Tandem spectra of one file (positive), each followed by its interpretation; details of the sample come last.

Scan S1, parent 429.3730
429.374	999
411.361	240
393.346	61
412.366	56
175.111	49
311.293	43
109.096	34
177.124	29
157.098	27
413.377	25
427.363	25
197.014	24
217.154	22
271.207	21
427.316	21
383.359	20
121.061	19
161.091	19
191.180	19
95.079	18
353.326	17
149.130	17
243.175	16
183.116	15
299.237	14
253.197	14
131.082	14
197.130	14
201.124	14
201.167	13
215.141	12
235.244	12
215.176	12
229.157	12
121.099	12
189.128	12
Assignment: Composition C29H49O2+; not identified further. Estimated probability 0.96. Observed at 6.1 min.
Peak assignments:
- 429.374 = C29H49O2+ (precursor)
- 411.361 = C29H47O+
- 393.346 = C29H45+
- 311.293 = C20H39O2+
- 299.237 = C21H31O+
- 271.207 = C19H27O+
- 243.175 = C17H23O+
- 229.157 = C16H21O+
- 215.176 = C16H23+
- 215.141 = C15H19O+
- 197.130 = C15H17+
- 191.180 = C14H23+
- 189.128 = C13H17O+
- 183.116 = C14H15+
- 175.111 = C12H15O+
- 121.099 = C9H13+

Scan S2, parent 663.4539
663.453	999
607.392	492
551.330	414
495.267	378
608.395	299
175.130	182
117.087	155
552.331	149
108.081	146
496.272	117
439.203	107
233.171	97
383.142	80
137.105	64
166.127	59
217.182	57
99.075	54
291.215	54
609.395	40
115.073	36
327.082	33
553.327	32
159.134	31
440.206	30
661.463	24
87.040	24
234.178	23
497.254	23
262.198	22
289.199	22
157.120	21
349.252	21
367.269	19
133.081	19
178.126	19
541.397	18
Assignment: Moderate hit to Tris(2,4-di-tert-butylphenyl)phosphate, CC(C)(C)c1ccc(OP(=O)(Oc2ccc(C(C)(C)C)cc2C(C)(C)C)Oc2ccc(C(C)(C)C)cc2C(C)(C)C)c(C(C)(C)C)c1; C42H63O4P as [M+H]+. The formula is firmer than the structure. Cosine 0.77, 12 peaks. Observed at 6.3 min.
Peak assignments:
- 663.453 = C42H64O4P+ (precursor)
- 607.392 = C38H56O4P+
- 551.330 = C34H48O4P+
- 495.267 = C30H40O4P+
- 439.203 = C26H32O4P+
- 383.142 = C22H24O4P+

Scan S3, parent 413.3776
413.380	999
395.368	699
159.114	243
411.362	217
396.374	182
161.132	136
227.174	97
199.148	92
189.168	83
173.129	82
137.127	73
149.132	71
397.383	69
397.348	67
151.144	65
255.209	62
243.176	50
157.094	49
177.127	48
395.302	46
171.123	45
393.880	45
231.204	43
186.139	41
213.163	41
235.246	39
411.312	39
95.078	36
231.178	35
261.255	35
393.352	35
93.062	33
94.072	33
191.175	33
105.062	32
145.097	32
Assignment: Composition C29H49O+; not identified further. Class: Steroids and steroid derivatives. Estimated probability 0.90. Observed at 6.0 min.
Peak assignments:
- 413.380 = C29H49O+ (precursor)
- 397.348 = C28H45O+
- 395.368 = C29H47+
- 261.255 = C19H33+
- 255.209 = C19H27+
- 243.176 = C17H23O+
- 213.163 = C16H21+
- 199.148 = C15H19+
- 177.127 = C12H17O+
- 161.132 = C12H17+
- 149.132 = C11H17+

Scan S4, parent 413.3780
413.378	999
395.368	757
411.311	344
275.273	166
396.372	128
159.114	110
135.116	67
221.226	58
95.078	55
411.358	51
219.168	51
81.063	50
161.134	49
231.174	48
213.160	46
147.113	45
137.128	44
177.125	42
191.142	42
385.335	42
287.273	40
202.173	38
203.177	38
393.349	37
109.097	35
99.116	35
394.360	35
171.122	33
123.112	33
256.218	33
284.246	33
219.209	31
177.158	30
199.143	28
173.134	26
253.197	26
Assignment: Composition C29H49O+; not identified further. Estimated probability 0.95. Observed at 5.7 min.
Peak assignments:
- 413.378 = C29H49O+ (precursor)
- 395.368 = C29H47+
- 287.273 = C21H35+
- 275.273 = C20H35+
- 231.174 = C16H23O+
- 221.226 = C16H29+
- 219.209 = C16H27+
- 203.177 = C15H23+
- 191.142 = C13H19O+
- 177.125 = C12H17O+
- 159.114 = C12H15+
- 135.116 = C10H15+
- 99.116 = C7H15+

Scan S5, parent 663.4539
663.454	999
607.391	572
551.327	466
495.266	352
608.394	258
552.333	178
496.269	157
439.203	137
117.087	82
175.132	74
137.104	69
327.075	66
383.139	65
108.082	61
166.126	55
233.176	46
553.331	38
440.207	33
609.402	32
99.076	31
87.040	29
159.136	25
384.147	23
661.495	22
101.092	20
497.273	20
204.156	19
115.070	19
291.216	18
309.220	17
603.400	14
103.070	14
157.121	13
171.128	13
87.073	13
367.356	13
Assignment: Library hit: Tris(2,4-di-tert-butylphenyl)phosphate; C42H63O4P; [M+H]+; CC(C)(C)c1ccc(OP(=O)(Oc2ccc(C(C)(C)C)cc2C(C)(C)C)Oc2ccc(C(C)(C)C)cc2C(C)(C)C)c(C(C)(C)C)c1. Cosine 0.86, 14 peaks. Observed at 6.4 min.
Peak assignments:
- 663.454 = C42H64O4P+ (precursor)
- 609.402 = C38H58O4P+
- 607.391 = C38H56O4P+
- 551.327 = C34H48O4P+
- 495.266 = C30H40O4P+
- 439.203 = C26H32O4P+
- 383.139 = C22H24O4P+
- 327.075 = C18H16O4P+

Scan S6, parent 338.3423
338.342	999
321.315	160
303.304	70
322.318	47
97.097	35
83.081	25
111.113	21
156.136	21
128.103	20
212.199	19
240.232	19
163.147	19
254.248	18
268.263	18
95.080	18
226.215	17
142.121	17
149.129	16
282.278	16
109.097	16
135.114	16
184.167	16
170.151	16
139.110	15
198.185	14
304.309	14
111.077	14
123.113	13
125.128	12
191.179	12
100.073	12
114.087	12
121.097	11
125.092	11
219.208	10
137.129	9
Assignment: Lipid FA 22:1 amide (C22H43NO, [M+H]+); chains and positions are not fixed. Estimated probability 0.95. Observed at 5.9 min.
Peak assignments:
- 338.342 = C22H44NO+ (precursor)
- 321.315 = C22H41O+
- 303.304 = C22H39+
- 282.278 = C18H36NO+
- 268.263 = C17H34NO+
- 254.248 = C16H32NO+
- 240.232 = C15H30NO+
- 226.215 = C14H28NO+
- 212.199 = C13H26NO+
- 198.185 = C12H24NO+
- 184.167 = C11H22NO+
- 163.147 = C12H19+
- 142.121 = C8H16NO+
- 139.110 = C9H15O+

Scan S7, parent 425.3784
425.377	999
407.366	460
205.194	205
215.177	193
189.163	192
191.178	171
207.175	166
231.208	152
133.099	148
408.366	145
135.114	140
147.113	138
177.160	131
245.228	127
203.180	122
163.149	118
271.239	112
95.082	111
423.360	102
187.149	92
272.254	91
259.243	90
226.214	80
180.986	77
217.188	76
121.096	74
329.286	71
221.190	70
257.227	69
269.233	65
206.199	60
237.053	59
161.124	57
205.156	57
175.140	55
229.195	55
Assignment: Composition C30H49O+; not identified further. Estimated probability 1.00. Observed at 5.9 min.
Peak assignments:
- 425.377 = C30H49O+ (precursor)
- 407.366 = C30H47+
- 329.286 = C23H37O+
- 271.239 = C20H31+
- 259.243 = C19H31+
- 257.227 = C19H29+
- 231.208 = C17H27+
- 229.195 = C17H25+
- 221.190 = C15H25O+
- 215.177 = C16H23+
- 207.175 = C14H23O+
- 205.194 = C15H25+
- 205.156 = C14H21O+
- 203.180 = C15H23+
- 191.178 = C14H23+
- 189.163 = C14H21+
- 163.149 = C12H19+
- 133.099 = C10H13+

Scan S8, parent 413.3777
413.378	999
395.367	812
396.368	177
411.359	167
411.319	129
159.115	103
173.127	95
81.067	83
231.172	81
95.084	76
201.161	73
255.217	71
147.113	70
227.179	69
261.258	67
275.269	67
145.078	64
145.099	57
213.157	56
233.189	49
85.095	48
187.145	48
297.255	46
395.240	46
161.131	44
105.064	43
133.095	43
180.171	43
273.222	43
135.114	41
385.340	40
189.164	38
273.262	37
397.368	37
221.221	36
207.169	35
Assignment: Composition C29H49O+; not identified further. Estimated probability 0.95. Observed at 5.7 min.
Peak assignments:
- 413.378 = C29H49O+ (precursor)
- 395.367 = C29H47+
- 297.255 = C22H33+
- 273.222 = C19H29O+
- 261.258 = C19H33+
- 233.189 = C16H25O+
- 231.172 = C16H23O+
- 227.179 = C17H23+
- 201.161 = C15H21+
- 189.164 = C14H21+
- 161.131 = C12H17+
- 159.115 = C12H15+
- 145.099 = C11H13+
- 95.084 = C7H11+
Candidates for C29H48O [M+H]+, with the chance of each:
- 4,4-dimethyl-8,14-cholestadien-3beta-ol, CC(C)CCCC(C)C1CC=C2C3=C(CCC21C)C1(C)CCC(O)C(C)(C)C1CC3 0.08
- CCC1CC(O)CC2=CCC3C4CCC(C(C)C=CCC(C)C)C4(C)CCC3C21C 0.04
- other 0.88

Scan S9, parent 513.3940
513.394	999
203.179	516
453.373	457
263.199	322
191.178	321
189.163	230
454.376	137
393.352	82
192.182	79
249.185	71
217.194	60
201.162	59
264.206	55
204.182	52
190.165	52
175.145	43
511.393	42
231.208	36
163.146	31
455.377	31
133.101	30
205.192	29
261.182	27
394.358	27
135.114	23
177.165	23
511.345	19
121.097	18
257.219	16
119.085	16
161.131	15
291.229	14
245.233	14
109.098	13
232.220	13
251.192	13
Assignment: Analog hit: Oleanolic acid 3-acetate | CC(=O)OC1CCC2(C)C(CCC3(C)C2CC=C2C4CC(C)(C)CCC4(C(=O)O)CCC23C)C1(C)C | [M+H]+ | delta +14.0157 | +CH2. So [M+H]+ of C33H52O4. The scaffold is a hypothesis. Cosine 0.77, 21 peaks. Observed at 5.7 min.
Peak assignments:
- 453.373 = C31H49O2+
- 393.352 = C29H45+
- 263.199 = C17H27O2+
- 249.185 = C16H25O2+
- 231.208 = C17H27+
- 217.194 = C16H25+
- 205.192 = C15H25+
- 203.179 = C15H23+
- 201.162 = C15H21+
- 191.178 = C14H23+
- 189.163 = C14H21+
- 163.146 = C12H19+
- 161.131 = C12H17+
- 133.101 = C10H13+
- 119.085 = C9H11+

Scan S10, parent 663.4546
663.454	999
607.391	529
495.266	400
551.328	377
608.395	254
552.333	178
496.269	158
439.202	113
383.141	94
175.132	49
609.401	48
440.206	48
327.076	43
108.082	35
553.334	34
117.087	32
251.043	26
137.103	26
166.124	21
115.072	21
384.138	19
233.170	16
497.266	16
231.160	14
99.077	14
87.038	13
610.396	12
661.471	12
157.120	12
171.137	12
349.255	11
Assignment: C42H63O4P, seen as [M+H]+. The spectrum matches Tris(2,4-di-tert-butylphenyl)phosphate, CC(C)(C)c1ccc(OP(=O)(Oc2ccc(C(C)(C)C)cc2C(C)(C)C)Oc2ccc(C(C)(C)C)cc2C(C)(C)C)c(C(C)(C)C)c1 (MSI level 2). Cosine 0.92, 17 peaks. Observed at 6.4 min.
Peak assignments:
- 663.454 = C42H64O4P+ (precursor)
- 607.391 = C38H56O4P+
- 551.328 = C34H48O4P+
- 495.266 = C30H40O4P+
- 439.202 = C26H32O4P+
- 383.141 = C22H24O4P+

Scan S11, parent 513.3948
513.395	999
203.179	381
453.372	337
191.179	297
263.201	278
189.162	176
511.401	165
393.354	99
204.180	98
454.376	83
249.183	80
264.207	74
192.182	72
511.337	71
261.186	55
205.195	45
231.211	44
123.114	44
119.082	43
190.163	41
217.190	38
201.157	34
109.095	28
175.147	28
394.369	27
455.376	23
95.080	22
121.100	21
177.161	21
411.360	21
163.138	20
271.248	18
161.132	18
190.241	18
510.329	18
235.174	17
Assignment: Composition C33H53O4+; not identified further. Estimated probability 1.00. Observed at 5.7 min.
Peak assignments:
- 513.395 = C33H53O4+ (precursor)
- 453.372 = C31H49O2+
- 411.360 = C29H47O+
- 393.354 = C29H45+
- 263.201 = C17H27O2+
- 261.186 = C17H25O2+
- 249.183 = C16H25O2+
- 231.211 = C17H27+
- 205.195 = C15H25+
- 203.179 = C15H23+
- 191.179 = C14H23+
- 189.162 = C14H21+
- 175.147 = C13H19+
- 161.132 = C12H17+
- 121.100 = C9H13+

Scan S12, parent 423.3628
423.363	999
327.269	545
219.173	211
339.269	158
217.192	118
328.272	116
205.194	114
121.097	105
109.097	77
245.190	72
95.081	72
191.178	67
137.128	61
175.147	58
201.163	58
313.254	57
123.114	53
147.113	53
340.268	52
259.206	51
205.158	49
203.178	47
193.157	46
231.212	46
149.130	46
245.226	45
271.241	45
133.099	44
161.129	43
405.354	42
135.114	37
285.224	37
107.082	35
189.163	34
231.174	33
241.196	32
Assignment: Best ion formula, uncertain: C30H47O+. Estimated probability 0.88. Observed at 6.0 min.
Peak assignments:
- 423.363 = C30H47O+ (precursor)
- 339.269 = C24H35O+
- 327.269 = C23H35O+
- 313.254 = C22H33O+
- 271.241 = C20H31+
- 259.206 = C18H27O+
- 245.226 = C18H29+
- 245.190 = C17H25O+
- 241.196 = C18H25+
- 231.212 = C17H27+
- 231.174 = C16H23O+
- 219.173 = C15H23O+
- 217.192 = C16H25+
- 205.194 = C15H25+
- 205.158 = C14H21O+
- 203.178 = C15H23+
- 201.163 = C15H21+
- 193.157 = C13H21O+
- 191.178 = C14H23+
- 189.163 = C14H21+
- 175.147 = C13H19+

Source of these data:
Source: Homo sapiens
Acquired on: maXis
Clinical group: healthy
Material: skin
Title: DrugMetabolism
Keywords: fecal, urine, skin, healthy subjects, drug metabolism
